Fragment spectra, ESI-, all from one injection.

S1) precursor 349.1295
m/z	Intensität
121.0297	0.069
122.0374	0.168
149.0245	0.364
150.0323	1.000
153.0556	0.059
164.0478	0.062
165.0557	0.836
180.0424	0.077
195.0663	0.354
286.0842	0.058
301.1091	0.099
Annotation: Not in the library, but it fragments like methyl 4-[1,3-dihydroxy-1-(4-hydroxy-3-methoxyphenyl)propan-2-yl]oxy-3-methoxybenzoate (COC(=O)c1ccc(OC(CO)C(O)c2ccc(O)c(OC)c2)c(OC)c1) offset by -27.9949 = -CO. (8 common, 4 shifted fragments) Formula C18H22O7, [M-H]-. The link is tentative. Energy setting: 27.5.
Peak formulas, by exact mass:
- 121.0297 C7H5O2-
- 122.0374 C7H6O2-•
- 149.0245 C8H5O3-
- 150.0323 C8H6O3-•
- 153.0556 C8H9O3-
- 165.0557 C9H9O3-
- 195.0663 C10H11O4-
- 301.1091 C17H17O5-

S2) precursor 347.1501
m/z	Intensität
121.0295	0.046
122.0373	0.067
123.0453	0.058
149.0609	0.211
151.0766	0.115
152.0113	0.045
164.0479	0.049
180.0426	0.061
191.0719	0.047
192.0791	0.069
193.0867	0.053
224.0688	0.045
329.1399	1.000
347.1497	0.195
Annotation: Likely formula C19H24O6 ([M-H]-, ion C19H23O6-). (p = 0.99). Energy setting: 27.5.
Peak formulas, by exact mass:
- 121.0295 C7H5O2-
- 123.0453 C7H7O2-
- 149.0609 C9H9O2-
- 151.0766 C9H11O2-
- 191.0719 C11H11O3-
- 193.0867 C11H13O3-
- 329.1399 C19H21O5-
- 347.1497 precursor

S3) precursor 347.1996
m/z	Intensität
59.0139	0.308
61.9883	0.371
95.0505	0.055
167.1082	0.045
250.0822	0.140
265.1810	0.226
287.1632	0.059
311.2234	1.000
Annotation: Composition C18H32ClO4-; not identified further. (p = 0.96). Energy setting: 27.5.
Peak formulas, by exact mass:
- 59.0139 C2H3O2-
- 95.0505 C6H7O-
- 167.1082 C10H15O2-
- 265.1810 C16H25O3-
- 311.2234 C18H31O4-

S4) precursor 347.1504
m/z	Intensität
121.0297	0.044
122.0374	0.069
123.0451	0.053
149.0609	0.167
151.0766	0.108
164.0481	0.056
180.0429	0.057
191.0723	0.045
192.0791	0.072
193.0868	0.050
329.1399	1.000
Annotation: Likely formula C19H24O6 ([M-H]-, ion C19H23O6-). (p = 0.99). Energy setting: 27.5.
Peak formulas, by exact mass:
- 121.0297 C7H5O2-
- 123.0451 C7H7O2-
- 149.0609 C9H9O2-
- 151.0766 C9H11O2-
- 191.0723 C11H11O3-
- 193.0868 C11H13O3-
- 329.1399 C19H21O5-

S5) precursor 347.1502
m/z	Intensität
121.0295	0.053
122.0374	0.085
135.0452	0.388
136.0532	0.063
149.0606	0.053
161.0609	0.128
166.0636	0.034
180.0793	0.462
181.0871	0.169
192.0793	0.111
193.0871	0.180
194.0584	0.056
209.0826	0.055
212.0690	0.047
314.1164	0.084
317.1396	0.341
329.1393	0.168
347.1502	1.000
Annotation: Level 3: related to the [M-H]- ion of Tetrahydrodehydrodiconiferyl alcohol, COc1cc(CC(CO)c2cc(CCCO)cc(OC)c2O)ccc1O, with -CH2 (-14.0157 Da). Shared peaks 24, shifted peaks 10. So [M-H]- of C19H24O6. Likely change: one CH2 fewer (demethylated form or lower homolog). Treat the relationship as a lead only. Energy setting: 27.5.
Peak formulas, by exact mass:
- 121.0295 C7H5O2-
- 122.0374 C7H6O2-•
- 135.0452 C8H7O2-
- 136.0532 C8H8O2-•
- 149.0606 C9H9O2-
- 161.0609 C10H9O2-
- 180.0793 C10H12O3-•
- 181.0871 C10H13O3-
- 192.0793 C11H12O3-•
- 193.0871 C11H13O3-
- 194.0584 C10H10O4-•
- 209.0826 C11H13O4-
- 212.0690 C10H12O5-•
- 314.1164 C18H18O5-•
- 317.1396 C18H21O5-
- 329.1393 C19H21O5-
- 347.1502 precursor

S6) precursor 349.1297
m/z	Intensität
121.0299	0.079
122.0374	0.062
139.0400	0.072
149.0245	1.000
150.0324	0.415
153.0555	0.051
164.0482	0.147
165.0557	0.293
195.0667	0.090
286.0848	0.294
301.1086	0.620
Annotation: Likely formula C18H22O7 ([M-H]-, ion C18H21O7-). (p = 0.99). Energy setting: 27.5.
Peak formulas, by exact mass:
- 121.0299 C7H5O2-
- 139.0400 C7H7O3-
- 149.0245 C8H5O3-
- 150.0324 C8H6O3-•
- 153.0555 C8H9O3-
- 164.0482 C9H8O3-•
- 165.0557 C9H9O3-
- 195.0667 C10H11O4-
- 286.0848 C16H14O5-•
- 301.1086 C17H17O5-

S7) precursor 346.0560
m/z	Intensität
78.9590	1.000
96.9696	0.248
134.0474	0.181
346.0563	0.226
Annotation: Level 2: adenosine 5'-monophosphate | C10H14N5O7P | [M-H]- | Nc1ncnc2c1ncn2C1OC(COP(=O)(O)O)C(O)C1O Ambiguous: 2'-Deoxyguanosine 5'-monophosphate (N=c1nc(O)c2ncn(C3CC(O)C(COP(=O)(O)O)O3)c2[nH]1) fits too. Belongs to Nucleosides, nucleotides, and analogues / Purine nucleotides. Energy setting: 27.5.
Peak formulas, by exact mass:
- 78.9590 O3P-
- 96.9696 H2O4P-
- 134.0474 C5H4N5-
- 346.0563 precursor

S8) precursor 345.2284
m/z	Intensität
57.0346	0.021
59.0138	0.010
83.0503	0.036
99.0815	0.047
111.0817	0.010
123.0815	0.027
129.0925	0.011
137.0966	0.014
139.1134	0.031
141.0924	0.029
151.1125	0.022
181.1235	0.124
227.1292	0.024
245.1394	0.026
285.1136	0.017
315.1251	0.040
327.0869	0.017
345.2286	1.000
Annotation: Likely formula C18H34O6 ([M-H]-, ion C18H33O6-). (p = 0.94). Energy setting: 27.5.
Peak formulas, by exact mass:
- 57.0346 C3H5O-
- 59.0138 C2H3O2-
- 83.0503 C5H7O-
- 99.0815 C6H11O-
- 111.0817 C7H11O-
- 123.0815 C8H11O-
- 129.0925 C7H13O2-
- 137.0966 C9H13O-
- 139.1134 C9H15O-
- 141.0924 C8H13O2-
- 151.1125 C10H15O-
- 181.1235 C11H17O2-
- 227.1292 C12H19O4-
- 245.1394 C12H21O5-
- 345.2286 precursor

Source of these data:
Organism listed for the study: Cycas revoluta
Acquired on: Q Exactive
Title: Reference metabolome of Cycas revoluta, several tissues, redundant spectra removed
